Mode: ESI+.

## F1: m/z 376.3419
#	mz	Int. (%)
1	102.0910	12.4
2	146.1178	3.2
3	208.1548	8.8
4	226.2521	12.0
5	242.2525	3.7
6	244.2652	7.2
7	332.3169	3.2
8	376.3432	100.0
Composition C21H46NO4+; not identified further. Likely class: Organonitrogen compounds. Elutes at 384 s.
Fragment ions: 102.0910 C5H12NO+; 146.1178 C7H16NO2+; 208.1548 C9H22NO4+; 226.2521 C15H32N+; 244.2652 C15H34NO+; 332.3169 C19H42NO3+; 376.3432 precursor

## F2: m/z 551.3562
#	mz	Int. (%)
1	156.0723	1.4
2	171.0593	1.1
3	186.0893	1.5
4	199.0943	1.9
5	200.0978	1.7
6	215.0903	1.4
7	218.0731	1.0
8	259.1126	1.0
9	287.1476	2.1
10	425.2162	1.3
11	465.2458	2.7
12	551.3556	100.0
Likely formula C29H52O8 ([M+Na]+, ion C29H52NaO8+). Likely class: Benzene and substituted derivatives. Elutes at 505 s.
Fragment ions: 425.2162 C20H34NaO8+; 465.2458 C23H38NaO8+; 551.3556 precursor
Possible structures for C29H52O8 [M+Na]+ (probability): CCCCCCC(C)(C)c1ccc(OCCOCCOCCOCCOCCOCCOCCO)cc1: 0.15; CCC(C)(C)CC(C)(C)c1ccc(OCCOCCOCCOCCOCCOCCOCCO)cc1 (in silico): 0.05; none of these: 0.80

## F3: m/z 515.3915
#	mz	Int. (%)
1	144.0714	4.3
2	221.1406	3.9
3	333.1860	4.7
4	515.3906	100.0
Likely formula C27H56O7 ([M+Na]+, ion C27H56NaO7+). Likely class: Organooxygen compounds. Another ion of the same compound would help confirm this. Elutes at 611 s.
Fragment ions: 333.1860 C14H30NaO7+; 515.3906 precursor

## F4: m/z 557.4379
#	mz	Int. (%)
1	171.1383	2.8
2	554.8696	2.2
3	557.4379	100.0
Likely formula C30H62O7 ([M+Na]+, ion C30H62NaO7+). Likely class: Organooxygen compounds. Another ion of the same compound would help confirm this. Elutes at 667 s.
Fragment ions: 171.1383 C10H19O2+; 557.4379 precursor

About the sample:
Study organism: Homo sapiens
Instrument: maXis
Material: child mattress dust
Health: no asthma
Dataset: Mattress Dust
MassIVE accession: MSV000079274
